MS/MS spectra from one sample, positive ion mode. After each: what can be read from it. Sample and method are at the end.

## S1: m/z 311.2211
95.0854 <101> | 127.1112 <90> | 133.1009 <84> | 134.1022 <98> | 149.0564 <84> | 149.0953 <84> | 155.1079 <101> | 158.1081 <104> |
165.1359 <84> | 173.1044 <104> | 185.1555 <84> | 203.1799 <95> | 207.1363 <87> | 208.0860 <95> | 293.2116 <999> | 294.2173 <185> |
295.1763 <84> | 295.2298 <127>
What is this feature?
Ion formula probably C18H31O4+. Retention time: 5.7 min.
Annotated peaks: m/z 293.2116 C18H29O3+ loss of H2O; m/z 207.1363 C13H19O2+; m/z 203.1799 C15H23+; m/z 185.1555 C11H21O2+; m/z 155.1079 C9H15O2+; m/z 149.0953 C10H13O+; m/z 133.1009 C10H13+; m/z 127.1112 C8H15O+; m/z 95.0854 C7H11+

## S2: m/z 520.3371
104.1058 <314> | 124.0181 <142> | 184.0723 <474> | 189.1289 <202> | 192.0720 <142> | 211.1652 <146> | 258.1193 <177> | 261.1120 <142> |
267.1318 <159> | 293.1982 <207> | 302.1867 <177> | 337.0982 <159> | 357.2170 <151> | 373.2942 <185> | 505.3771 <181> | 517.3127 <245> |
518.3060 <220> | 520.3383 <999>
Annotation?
Fragments are those of a lysophosphatidylcholine. Mass fits LPC 18:2, C26H50NO7P, as [M+H]+. Retention time: 5.7 min.
Annotated peaks: m/z 520.3383 C26H51NO7P+ precursor; m/z 357.2170 C19H34O4P+; m/z 302.1867 C15H29NO3P+; m/z 189.1289 C13H17O+; m/z 184.0723 C5H15NO4P+; m/z 104.1058 C5H14NO+

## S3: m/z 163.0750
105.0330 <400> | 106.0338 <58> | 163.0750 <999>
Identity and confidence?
Composition C10H11O2+; not identified further. Retention time: 5.9 min.
Annotated peaks: m/z 163.0750 C10H11O2+ precursor; m/z 105.0330 C7H5O+ loss of C3H6O
Candidates, with the chance of each: 0.37 Allyl benzoate, C=CCOC(=O)c1ccccc1 as [M+H]+; 0.11 Benzoylacetone, CC(=O)CC(=O)c1ccccc1 as [M+H]+; 0.06 3-hydroxypropyl benzoate, O=C(OCCCO)c1ccccc1 as [M+H-H2O]+; 0.46 none of these

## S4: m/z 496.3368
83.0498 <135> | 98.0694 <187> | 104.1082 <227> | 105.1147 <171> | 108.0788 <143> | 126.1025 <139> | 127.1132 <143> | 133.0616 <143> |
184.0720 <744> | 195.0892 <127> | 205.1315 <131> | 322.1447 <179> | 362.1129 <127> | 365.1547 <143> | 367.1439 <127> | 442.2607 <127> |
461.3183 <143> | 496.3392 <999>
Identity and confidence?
[M+H]+ of LPC 16:0, C24H50NO7P (rule-based lipid annotation). Retention time: 5.9 min.
Annotated peaks: m/z 496.3392 C24H51NO7P+ precursor; m/z 184.0720 C5H15NO4P+; m/z 127.1132 C8H15O+; m/z 104.1082 C5H14NO+; m/z 83.0498 C5H7O+

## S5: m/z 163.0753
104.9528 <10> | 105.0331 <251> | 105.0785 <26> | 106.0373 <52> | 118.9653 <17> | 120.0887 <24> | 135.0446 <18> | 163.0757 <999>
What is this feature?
Ion C10H11O2+, likely [M+H]+ of C10H10O2; structure open. Retention time: 6.0 min.
Annotated peaks: m/z 163.0757 C10H11O2+ precursor; m/z 135.0446 C8H7O2+ loss of C2H4; m/z 105.0331 C7H5O+ loss of C3H6O
Candidates for C10H10O2 [M+H]+, with the chance of each: 0.41 Benzoylacetone, CC(=O)CC(=O)c1ccccc1; 0.10 Allyl benzoate, C=CCOC(=O)c1ccccc1; 0.09 5-ethoxy-2-benzofuran, CCOc1ccc2cocc2c1; 0.40 none of these

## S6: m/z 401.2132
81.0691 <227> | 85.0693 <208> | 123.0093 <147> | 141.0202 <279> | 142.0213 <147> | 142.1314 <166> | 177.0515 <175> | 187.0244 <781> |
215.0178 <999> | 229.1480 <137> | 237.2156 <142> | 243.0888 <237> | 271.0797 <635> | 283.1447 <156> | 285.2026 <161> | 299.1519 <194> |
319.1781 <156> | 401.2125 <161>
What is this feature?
No confident match or formula. Retention time: 6.3 min.

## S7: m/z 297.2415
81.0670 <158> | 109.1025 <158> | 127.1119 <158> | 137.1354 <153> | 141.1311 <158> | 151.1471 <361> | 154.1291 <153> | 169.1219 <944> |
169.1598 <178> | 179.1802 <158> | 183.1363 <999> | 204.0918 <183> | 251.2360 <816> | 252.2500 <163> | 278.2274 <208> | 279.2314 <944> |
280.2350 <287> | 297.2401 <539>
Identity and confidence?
Composition C18H33O3+; not identified further. Retention time: 6.4 min.
Annotated peaks: m/z 297.2401 C18H33O3+ precursor; m/z 279.2314 C18H31O2+ loss of H2O; m/z 251.2360 C17H31O+ loss of CH2O2; m/z 183.1363 C11H19O2+; m/z 179.1802 C13H23+; m/z 169.1598 C11H21O+; m/z 169.1219 C10H17O2+; m/z 151.1471 C11H19+; m/z 127.1119 C8H15O+; m/z 109.1025 C8H13+

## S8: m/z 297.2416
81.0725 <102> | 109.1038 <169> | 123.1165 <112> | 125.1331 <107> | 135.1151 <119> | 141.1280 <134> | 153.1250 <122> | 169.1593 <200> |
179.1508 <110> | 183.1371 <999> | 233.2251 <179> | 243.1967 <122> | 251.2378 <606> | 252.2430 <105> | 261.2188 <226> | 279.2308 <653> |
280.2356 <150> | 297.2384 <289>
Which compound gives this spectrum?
Composition C18H33O3+; not identified further. Retention time: 6.4 min.
Annotated peaks: m/z 279.2308 C18H31O2+ loss of H2O; m/z 261.2188 C18H29O+ loss of 2 H2O; m/z 251.2378 C17H31O+ loss of CH2O2; m/z 243.1967 C14H27O3+ loss of C4H6; m/z 233.2251 C17H29+ loss of CH2O2 + H2O; m/z 183.1371 C11H19O2+; m/z 169.1593 C11H21O+; m/z 141.1280 C9H17O+; m/z 135.1151 C10H15+; m/z 125.1331 C9H17+; m/z 123.1165 C9H15+

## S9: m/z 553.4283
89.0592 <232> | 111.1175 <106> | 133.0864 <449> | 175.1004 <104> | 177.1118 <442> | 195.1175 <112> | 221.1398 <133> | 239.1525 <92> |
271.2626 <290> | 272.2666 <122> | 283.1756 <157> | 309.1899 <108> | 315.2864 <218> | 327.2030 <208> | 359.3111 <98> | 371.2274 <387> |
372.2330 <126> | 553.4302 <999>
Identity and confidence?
Ion C29H61O9+, likely [M+H]+ of C29H60O9; structure open. Class: Organooxygen compounds. Retention time: 6.8 min.
Annotated peaks: m/z 553.4302 C29H61O9+ precursor; m/z 371.2274 C16H35O9+; m/z 327.2030 C14H31O8+; m/z 315.2864 C19H39O3+; m/z 309.1899 C14H29O7+; m/z 283.1756 C12H27O7+; m/z 271.2626 C17H35O2+; m/z 221.1398 C10H21O5+; m/z 195.1175 C15H15+; m/z 177.1118 C8H17O4+; m/z 133.0864 C6H13O3+; m/z 111.1175 C8H15+; m/z 89.0592 C4H9O2+
Candidates for C29H60O9 [M+H]+, with the chance of each: 0.36 CCCCCCCCCCCCCOCCOCCOCCOCCOCCOCCOCCOCCO; 0.05 CC(C)CCCCCCCCCCOCCOCCOCCOCCOCCOCCOCCOCCO; 0.59 none of these

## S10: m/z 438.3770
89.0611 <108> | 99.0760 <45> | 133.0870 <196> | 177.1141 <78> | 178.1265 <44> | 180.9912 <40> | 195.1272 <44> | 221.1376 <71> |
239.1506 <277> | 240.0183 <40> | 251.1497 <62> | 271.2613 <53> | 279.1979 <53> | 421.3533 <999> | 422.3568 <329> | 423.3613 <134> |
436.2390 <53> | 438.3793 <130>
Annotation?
Ion C23H52NO6+, likely [M+NH4]+ of C23H48O6; structure open. Retention time: 6.8 min.
Annotated peaks: m/z 438.3793 C23H52NO6+ precursor; m/z 421.3533 C23H49O6+ loss of NH3; m/z 239.1506 C10H23O6+
Candidates for C23H48O6 [M+NH4]+, with the chance of each: 0.37 2-[2-[2-[2-(2-tridecoxyethoxy)ethoxy]ethoxy]ethoxy]ethanol, CCCCCCCCCCCCCOCCOCCOCCOCCOCCO; 0.03 CCCCCCCCCCC(C)COCCOCCOCCOCCOCCO (in silico); 0.60 none of these

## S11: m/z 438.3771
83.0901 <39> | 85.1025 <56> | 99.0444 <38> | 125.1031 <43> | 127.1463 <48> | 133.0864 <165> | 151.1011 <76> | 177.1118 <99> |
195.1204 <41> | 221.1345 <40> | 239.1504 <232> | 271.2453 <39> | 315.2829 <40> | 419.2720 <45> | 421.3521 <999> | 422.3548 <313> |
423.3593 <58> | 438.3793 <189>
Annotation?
Ion C23H52NO6+, likely [M+NH4]+ of C23H48O6; structure open. Class: Organooxygen compounds. Retention time: 6.8 min.
Annotated peaks: m/z 438.3793 C23H52NO6+ precursor; m/z 421.3521 C23H49O6+ loss of NH3; m/z 239.1504 C10H23O6+; m/z 85.1025 C6H13+
Candidates for C23H48O6 [M+NH4]+, with the chance of each: 0.37 2-[2-[2-[2-(2-tridecoxyethoxy)ethoxy]ethoxy]ethoxy]ethanol, CCCCCCCCCCCCCOCCOCCOCCOCCOCCO; 0.03 CCCCCCCCCCC(C)COCCOCCOCCOCCOCCO (in silico); 0.60 none of these

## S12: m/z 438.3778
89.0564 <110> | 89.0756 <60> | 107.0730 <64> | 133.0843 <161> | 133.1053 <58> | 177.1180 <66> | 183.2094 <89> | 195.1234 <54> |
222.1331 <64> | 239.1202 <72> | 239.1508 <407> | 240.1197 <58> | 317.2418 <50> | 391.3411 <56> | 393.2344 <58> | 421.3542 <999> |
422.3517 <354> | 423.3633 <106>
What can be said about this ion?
Composition C23H52NO6+; not identified further. Class: Organooxygen compounds. Retention time: 6.8 min.
Annotated peaks: m/z 422.3517 C22H48NO6+ loss of CH4; m/z 421.3542 C23H49O6+ loss of NH3; m/z 391.3411 C22H47O5+ loss of CH5NO; m/z 239.1508 C10H23O6+; m/z 222.1331 C9H20NO5+; m/z 195.1234 C8H19O5+; m/z 183.2094 C13H27+

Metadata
Mass spectrometer: maXis
Run type: blank
Method: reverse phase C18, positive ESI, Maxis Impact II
Data set: Lululemon clothes study
Accession: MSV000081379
